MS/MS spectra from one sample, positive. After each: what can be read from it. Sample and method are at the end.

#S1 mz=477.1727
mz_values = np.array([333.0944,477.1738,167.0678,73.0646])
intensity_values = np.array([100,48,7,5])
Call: The ion is C22H30NaO10+. (p = 0.97). Retention time: 1056 s.
Peaks:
- m/z 73.0646 C4H9O+
- m/z 167.0678 C7H12NaO3+
- m/z 333.0944 C15H18NaO7+ (C7H12O3 lost)
- m/z 477.1738 C22H30NaO10+ (precursor)

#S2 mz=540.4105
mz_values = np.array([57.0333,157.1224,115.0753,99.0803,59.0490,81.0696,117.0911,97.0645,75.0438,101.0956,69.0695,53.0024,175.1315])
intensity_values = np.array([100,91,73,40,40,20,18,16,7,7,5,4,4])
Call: Likely formula C27H54O9 ([M+NH4]+, ion C27H58NO9+). Likely class: Organooxygen compounds. (p = 0.90). Retention time: 1068 s.
Peaks:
- m/z 57.0333 C3H5O+
- m/z 59.0490 C3H7O+
- m/z 69.0695 C5H9+
- m/z 75.0438 C3H7O2+
- m/z 81.0696 C6H9+
- m/z 97.0645 C6H9O+
- m/z 99.0803 C6H11O+
- m/z 101.0956 C6H13O+
- m/z 115.0753 C6H11O2+
- m/z 117.0911 C6H13O2+
- m/z 157.1224 C9H17O2+
Possible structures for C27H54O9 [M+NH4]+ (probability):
- C=CCOCC(C)OCC(C)OCC(C)OCC(C)OCC(C)OCC(C)OCC(C)OCC(C)O (in silico) 0.19
- C=CCOC(C)COC(C)COC(C)COC(C)COC(C)COC(C)COC(C)COC(C)CO (in silico) 0.03
- none of these 0.78

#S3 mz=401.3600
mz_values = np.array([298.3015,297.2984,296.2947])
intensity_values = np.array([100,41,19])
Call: Unassigned. Retention time: 1076 s.

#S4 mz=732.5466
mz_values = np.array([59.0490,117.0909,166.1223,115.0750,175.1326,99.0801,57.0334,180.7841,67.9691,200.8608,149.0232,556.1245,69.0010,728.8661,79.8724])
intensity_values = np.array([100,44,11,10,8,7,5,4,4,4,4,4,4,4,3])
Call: Best structure, with high confidence: PPG (12), CC(O)COC(C)COC(C)COC(C)COC(C)COC(C)COC(C)COC(C)COC(C)COC(C)COC(C)COC(C)CO (C36H74O13, [M+NH4]+). Likely class: Organooxygen compounds. (p = 0.93). Retention time: 1059 s.
Peaks:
- m/z 57.0334 C3H5O+
- m/z 59.0490 C3H7O+
- m/z 99.0801 C6H11O+
- m/z 115.0750 C6H11O2+
- m/z 117.0909 C6H13O2+
- m/z 149.0232 C8H5O3+
- m/z 166.1223 C10H16NO+
- m/z 175.1326 C9H19O3+
Possible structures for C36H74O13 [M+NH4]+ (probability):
- PPG (12), CC(O)COC(C)COC(C)COC(C)COC(C)COC(C)COC(C)COC(C)COC(C)COC(C)COC(C)COC(C)CO 0.93
- none of these 0.07

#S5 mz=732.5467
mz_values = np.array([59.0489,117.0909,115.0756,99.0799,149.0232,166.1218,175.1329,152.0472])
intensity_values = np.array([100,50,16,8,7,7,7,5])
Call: Best structure, with high confidence: PPG (12), CC(O)COC(C)COC(C)COC(C)COC(C)COC(C)COC(C)COC(C)COC(C)COC(C)COC(C)COC(C)CO (C36H74O13, [M+NH4]+). Likely class: Organooxygen compounds. (p = 0.93). Retention time: 1060 s.
Peaks:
- m/z 59.0489 C3H7O+
- m/z 99.0799 C6H11O+
- m/z 115.0756 C6H11O2+
- m/z 117.0909 C6H13O2+
- m/z 149.0232 C8H5O3+
- m/z 166.1218 C10H16NO+
- m/z 175.1329 C9H19O3+
Possible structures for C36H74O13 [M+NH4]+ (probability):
- PPG (12), CC(O)COC(C)COC(C)COC(C)COC(C)COC(C)COC(C)COC(C)COC(C)COC(C)COC(C)COC(C)CO 0.93
- none of these 0.07

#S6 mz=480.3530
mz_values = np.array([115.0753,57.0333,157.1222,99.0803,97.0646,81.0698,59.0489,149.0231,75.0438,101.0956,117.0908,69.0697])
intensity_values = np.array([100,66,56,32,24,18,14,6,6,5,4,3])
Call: Likely formula C24H46O8 ([M+NH4]+, ion C24H50NO8+). (p = 0.97). Retention time: 1036 s.
Peaks:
- m/z 57.0333 C3H5O+
- m/z 59.0489 C3H7O+
- m/z 75.0438 C3H7O2+
- m/z 81.0698 C6H9+
- m/z 97.0646 C6H9O+
- m/z 99.0803 C6H11O+
- m/z 101.0956 C6H13O+
- m/z 115.0753 C6H11O2+
- m/z 149.0231 C8H5O3+
- m/z 157.1222 C9H17O2+

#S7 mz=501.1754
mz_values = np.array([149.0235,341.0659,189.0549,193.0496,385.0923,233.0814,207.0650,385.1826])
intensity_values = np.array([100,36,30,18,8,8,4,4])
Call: The ion is C26H29O10+. (p = 0.95). Retention time: 1030 s.
Peaks:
- m/z 149.0235 C8H5O3+
- m/z 189.0549 C11H9O3+
- m/z 193.0496 C10H9O4+
- m/z 207.0650 C11H11O4+
- m/z 233.0814 C13H13O4+
- m/z 341.0659 C18H13O7+ (C8H16O3 lost)
- m/z 385.0923 C20H17O8+ (C6H12O2 lost)

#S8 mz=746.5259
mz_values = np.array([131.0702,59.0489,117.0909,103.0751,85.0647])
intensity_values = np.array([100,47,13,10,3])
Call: Likely formula C36H72O14 ([M+NH4]+, ion C36H76NO14+). Likely class: Organooxygen compounds. (p = 0.94). Retention time: 1051 s.
Peaks:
- m/z 59.0489 C3H7O+
- m/z 103.0751 C5H11O2+
- m/z 117.0909 C6H13O2+
- m/z 131.0702 C6H11O3+
Possible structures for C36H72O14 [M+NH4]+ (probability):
- CC(O)COC(C)COC(C)COC(C)COC(C)COC(C)COC(C)COC(C)COC(C)COC(C)COC(C)COCCC(=O)O 0.16
- none of these 0.84

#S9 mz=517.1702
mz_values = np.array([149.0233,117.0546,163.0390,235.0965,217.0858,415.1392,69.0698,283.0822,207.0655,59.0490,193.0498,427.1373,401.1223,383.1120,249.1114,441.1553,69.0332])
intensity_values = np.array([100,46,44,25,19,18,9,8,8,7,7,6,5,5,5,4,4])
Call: The ion is C26H29O11+. (p = 0.94). Retention time: 1024 s.
Peaks:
- m/z 59.0490 C3H7O+
- m/z 69.0698 C5H9+
- m/z 117.0546 C5H9O3+
- m/z 149.0233 C8H5O3+
- m/z 163.0390 C9H7O3+
- m/z 193.0498 C10H9O4+
- m/z 207.0655 C11H11O4+
- m/z 217.0858 C13H13O3+
- m/z 235.0965 C13H15O4+
- m/z 249.1114 C14H17O4+
- m/z 383.1120 C21H19O7+ (C5H10O4 lost)
- m/z 401.1223 C21H21O8+ (C5H8O3 lost)
- m/z 415.1392 C22H23O8+ (C4H6O3 lost)
- m/z 427.1373 C23H23O8+ (C3H6O3 lost)
- m/z 441.1553 C24H25O8+ (C2H4O3 lost)

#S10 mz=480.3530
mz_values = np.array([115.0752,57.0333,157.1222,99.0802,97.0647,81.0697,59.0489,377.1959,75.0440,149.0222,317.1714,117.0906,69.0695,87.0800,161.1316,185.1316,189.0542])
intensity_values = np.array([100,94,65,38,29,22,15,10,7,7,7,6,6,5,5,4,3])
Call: Likely formula C24H46O8 ([M+NH4]+, ion C24H50NO8+). (p = 0.97). Retention time: 1037 s.
Peaks:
- m/z 57.0333 C3H5O+
- m/z 59.0489 C3H7O+
- m/z 69.0695 C5H9+
- m/z 75.0440 C3H7O2+
- m/z 81.0697 C6H9+
- m/z 87.0800 C5H11O+
- m/z 97.0647 C6H9O+
- m/z 99.0802 C6H11O+
- m/z 115.0752 C6H11O2+
- m/z 117.0906 C6H13O2+
- m/z 149.0222 C8H5O3+
- m/z 157.1222 C9H17O2+
- m/z 161.1316 C12H17+

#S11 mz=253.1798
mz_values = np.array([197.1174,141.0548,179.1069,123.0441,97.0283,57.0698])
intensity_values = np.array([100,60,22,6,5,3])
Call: Likely formula C15H24O3 ([M+H]+, ion C15H25O3+). (p = 0.94). Retention time: 1026 s.
Peaks:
- m/z 97.0283 C5H5O2+ (C10H20O lost)
- m/z 123.0441 C7H7O2+ (C8H18O lost)
- m/z 141.0548 C7H9O3+ (C8H16 lost)
- m/z 179.1069 C11H15O2+ (C4H10O lost)
- m/z 197.1174 C11H17O3+ (C4H8 lost)
Possible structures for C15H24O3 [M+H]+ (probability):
- 5,7-ditert-butyl-8-oxabicyclo[3.2.1]octane-3,6-dione, CC(C)(C)C1C(=O)C2(C(C)(C)C)CC(=O)CC1O2 0.09
- CC(C)(C)CC(=O)C=CC=CC(=O)OC(C)(C)C (in silico) 0.04
- none of these 0.87

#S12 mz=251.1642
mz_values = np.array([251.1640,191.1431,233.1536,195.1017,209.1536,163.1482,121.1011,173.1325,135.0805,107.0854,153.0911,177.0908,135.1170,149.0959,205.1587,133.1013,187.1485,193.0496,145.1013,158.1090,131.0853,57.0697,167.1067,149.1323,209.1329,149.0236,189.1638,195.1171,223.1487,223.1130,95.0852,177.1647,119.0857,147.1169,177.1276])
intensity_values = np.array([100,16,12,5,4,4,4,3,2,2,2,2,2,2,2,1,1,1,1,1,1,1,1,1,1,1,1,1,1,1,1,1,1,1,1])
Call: Likely formula C15H22O3 ([M+H]+, ion C15H23O3+). (p = 0.94). Retention time: 1054 s.
Peaks:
- m/z 57.0697 C4H9+ (C11H14O3 lost)
- m/z 107.0854 C8H11+ (C7H12O3 lost)
- m/z 121.1011 C9H13+ (C6H10O3 lost)
- m/z 131.0853 C10H11+ (C5H12O3 lost)
- m/z 133.1013 C10H13+ (C5H10O3 lost)
- m/z 135.0805 C9H11O+ (C6H12O2 lost)
- m/z 135.1170 C10H15+ (C5H8O3 lost)
- m/z 145.1013 C11H13+ (C4H10O3 lost)
- m/z 149.0959 C10H13O+ (C5H10O2 lost)
- m/z 149.1323 C11H17+ (C4H6O3 lost)
- m/z 153.0911 C9H13O2+ (C6H10O lost)
- m/z 163.1482 C12H19+ (C3H4O3 lost)
- m/z 167.1067 C10H15O2+ (C5H8O lost)
- m/z 173.1325 C13H17+ (C2H6O3 lost)
- m/z 177.0908 C11H13O2+ (C4H10O lost)
- m/z 187.1485 C14H19+ (CH2O2 + H2O lost)
- m/z 189.1638 C14H21+ (CH2O3 lost)
- m/z 191.1431 C13H19O+ (C2H4O2 lost)
- m/z 195.1017 C11H15O3+ (C4H8 lost)
- m/z 205.1587 C14H21O+ (CH2O2 lost)
- m/z 209.1536 C13H21O2+ (C2H2O lost)
- m/z 233.1536 C15H21O2+ (H2O lost)
- m/z 251.1640 C15H23O3+ (precursor)

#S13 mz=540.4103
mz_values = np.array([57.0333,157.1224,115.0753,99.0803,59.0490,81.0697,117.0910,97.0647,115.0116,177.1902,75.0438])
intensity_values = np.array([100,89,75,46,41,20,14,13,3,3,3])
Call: Likely formula C27H54O9 ([M+NH4]+, ion C27H58NO9+). (p = 0.90). Retention time: 1069 s.
Peaks:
- m/z 57.0333 C3H5O+
- m/z 59.0490 C3H7O+
- m/z 81.0697 C6H9+
- m/z 97.0647 C6H9O+
- m/z 99.0803 C6H11O+
- m/z 115.0753 C6H11O2+
- m/z 117.0910 C6H13O2+
- m/z 157.1224 C9H17O2+
Possible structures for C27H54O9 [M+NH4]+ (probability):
- C=CCOCC(C)OCC(C)OCC(C)OCC(C)OCC(C)OCC(C)OCC(C)OCC(C)O (in silico) 0.19
- C=CCOC(C)COC(C)COC(C)COC(C)COC(C)COC(C)COC(C)COC(C)CO (in silico) 0.03
- none of these 0.78

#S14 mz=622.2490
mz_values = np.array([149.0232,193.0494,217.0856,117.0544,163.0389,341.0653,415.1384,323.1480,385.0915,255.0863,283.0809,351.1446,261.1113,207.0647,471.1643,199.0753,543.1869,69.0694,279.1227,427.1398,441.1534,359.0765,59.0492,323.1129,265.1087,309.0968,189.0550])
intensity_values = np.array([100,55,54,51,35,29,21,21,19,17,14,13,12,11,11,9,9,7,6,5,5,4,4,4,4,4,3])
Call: Likely formula C30H36O13 ([M+NH4]+, ion C30H40NO13+). (p = 0.97). Retention time: 1028 s.
Peaks:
- m/z 59.0492 C3H7O+
- m/z 69.0694 C5H9+
- m/z 117.0544 C5H9O3+
- m/z 149.0232 C8H5O3+
- m/z 163.0389 C9H7O3+
- m/z 193.0494 C10H9O4+
- m/z 199.0753 C13H11O2+
- m/z 207.0647 C11H11O4+
- m/z 217.0856 C13H13O3+
- m/z 255.0863 C12H15O6+
- m/z 261.1113 C15H17O4+
- m/z 279.1227 C15H19O5+
- m/z 283.0809 C13H15O7+
- m/z 323.1480 C17H23O6+
- m/z 341.0653 C18H13O7+
- m/z 351.1446 C18H23O7+
- m/z 359.0765 C18H15O8+
- m/z 385.0915 C20H17O8+
- m/z 415.1384 C22H23O8+
- m/z 441.1534 C24H25O8+ (C6H15NO5 lost)
- m/z 471.1643 C25H27O9+ (C5H13NO4 lost)
- m/z 543.1869 C28H31O11+ (C2H9NO2 lost)

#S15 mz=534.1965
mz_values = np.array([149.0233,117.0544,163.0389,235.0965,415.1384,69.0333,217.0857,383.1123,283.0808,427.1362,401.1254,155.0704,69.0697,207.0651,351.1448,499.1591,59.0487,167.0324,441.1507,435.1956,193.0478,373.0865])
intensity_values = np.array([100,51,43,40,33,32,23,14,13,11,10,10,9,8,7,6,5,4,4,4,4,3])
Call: Likely formula C26H28O11 ([M+NH4]+, ion C26H32NO11+). (p = 0.96). Retention time: 1025 s.
Peaks:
- m/z 59.0487 C3H7O+
- m/z 69.0333 C4H5O+
- m/z 69.0697 C5H9+
- m/z 117.0544 C5H9O3+
- m/z 149.0233 C8H5O3+
- m/z 155.0704 C8H11O3+
- m/z 163.0389 C9H7O3+
- m/z 207.0651 C11H11O4+
- m/z 217.0857 C13H13O3+
- m/z 235.0965 C13H15O4+
- m/z 283.0808 C13H15O7+
- m/z 383.1123 C21H19O7+ (C5H13NO4 lost)
- m/z 401.1254 C24H19NO5+•
- m/z 415.1384 C22H23O8+ (C4H9NO3 lost)
- m/z 499.1591 C26H27O10+ (H2O + NH3 lost)

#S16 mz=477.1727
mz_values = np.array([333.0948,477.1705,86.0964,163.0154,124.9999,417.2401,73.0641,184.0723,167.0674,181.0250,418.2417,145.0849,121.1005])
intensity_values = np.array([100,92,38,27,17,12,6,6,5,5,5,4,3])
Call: Unassigned. Retention time: 1041 s.

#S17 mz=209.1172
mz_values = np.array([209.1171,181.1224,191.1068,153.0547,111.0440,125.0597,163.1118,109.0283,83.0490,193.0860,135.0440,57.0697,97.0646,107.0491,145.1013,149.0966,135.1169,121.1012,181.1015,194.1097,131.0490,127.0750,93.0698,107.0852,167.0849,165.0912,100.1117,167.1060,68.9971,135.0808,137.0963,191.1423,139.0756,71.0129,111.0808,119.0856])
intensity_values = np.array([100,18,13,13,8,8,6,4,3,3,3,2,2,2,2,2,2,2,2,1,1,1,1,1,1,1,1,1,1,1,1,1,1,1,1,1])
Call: The ion is C12H17O3+. (p = 1.00). Retention time: 1070 s.
Peaks:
- m/z 57.0697 C4H9+ (C8H8O3 lost)
- m/z 68.9971 C3HO2+ (C9H16O lost)
- m/z 83.0490 C5H7O+ (C7H10O2 lost)
- m/z 93.0698 C7H9+ (C5H8O3 lost)
- m/z 97.0646 C6H9O+ (C6H8O2 lost)
- m/z 107.0491 C7H7O+ (C5H10O2 lost)
- m/z 107.0852 C8H11+ (C4H6O3 lost)
- m/z 109.0283 C6H5O2+ (C6H12O lost)
- m/z 111.0440 C6H7O2+ (C6H10O lost)
- m/z 121.1012 C9H13+ (C3H4O3 lost)
- m/z 125.0597 C7H9O2+ (C5H8O lost)
- m/z 127.0750 C7H11O2+ (C5H6O lost)
- m/z 131.0490 C9H7O+ (C3H10O2 lost)
- m/z 135.0440 C8H7O2+ (C4H10O lost)
- m/z 135.1169 C10H15+ (C2H2O3 lost)
- m/z 145.1013 C11H13+ (CH2O2 + H2O lost)
- m/z 149.0966 C10H13O+ (C2H4O2 lost)
- m/z 153.0547 C8H9O3+ (C4H8 lost)
- m/z 163.1118 C11H15O+ (CH2O2 lost)
- m/z 165.0912 C10H13O2+ (C2H4O lost)
- m/z 167.1060 C10H15O2+ (C2H2O lost)
- m/z 181.1224 C11H17O2+ (CO lost)
- m/z 191.1068 C12H15O2+ (H2O lost)
- m/z 193.0860 C11H13O3+ (CH4 lost)
- m/z 209.1171 C12H17O3+ (precursor)

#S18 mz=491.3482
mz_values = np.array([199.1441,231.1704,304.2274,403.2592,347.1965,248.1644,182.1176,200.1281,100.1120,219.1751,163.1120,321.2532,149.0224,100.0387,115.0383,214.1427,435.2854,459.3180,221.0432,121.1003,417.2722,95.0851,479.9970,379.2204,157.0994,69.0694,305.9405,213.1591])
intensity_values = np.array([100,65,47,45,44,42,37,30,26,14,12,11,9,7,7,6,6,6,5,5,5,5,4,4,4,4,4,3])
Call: Likely formula C28H46N2O5 ([M+H]+, ion C28H47N2O5+). (p = 0.99). Retention time: 1048 s.
Peaks:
- m/z 95.0851 C7H11+
- m/z 100.0387 C4H6NO2+
- m/z 100.1120 C6H14N+
- m/z 115.0383 C5H7O3+
- m/z 121.1003 C9H13+
- m/z 149.0224 C8H5O3+
- m/z 163.1120 C11H15O+
- m/z 182.1176 C10H16NO2+
- m/z 199.1441 C10H19N2O2+
- m/z 200.1281 C10H18NO3+
- m/z 214.1427 C11H20NO3+
- m/z 221.0432 C11H9O5+
- m/z 231.1704 C11H23N2O3+
- m/z 248.1644 C15H22NO2+
- m/z 304.2274 C19H30NO2+ (C9H17NO3 lost)
- m/z 321.2532 C19H33N2O2+ (C9H14O3 lost)
- m/z 347.1965 C19H27N2O4+ (C9H20O lost)
- m/z 403.2592 C23H35N2O4+ (C5H12O lost)
- m/z 435.2854 C24H39N2O5+ (C4H8 lost)
Possible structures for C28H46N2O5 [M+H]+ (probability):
- COC(=O)CCC(=O)NCCCCCCNC(=O)CCc1cc(C(C)(C)C)c(O)c(C(C)(C)C)c1 (in silico) 0.13
- none of these 0.87

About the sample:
Source given for the study: environmental samples
Mass spectrometer: Q Exactive
Preparation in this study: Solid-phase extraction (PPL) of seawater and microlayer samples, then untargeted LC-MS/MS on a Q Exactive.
Extract: solid-phase extraction (PPL)
Material: dissolved organic matter
Setting: seaspray mesocosm
Data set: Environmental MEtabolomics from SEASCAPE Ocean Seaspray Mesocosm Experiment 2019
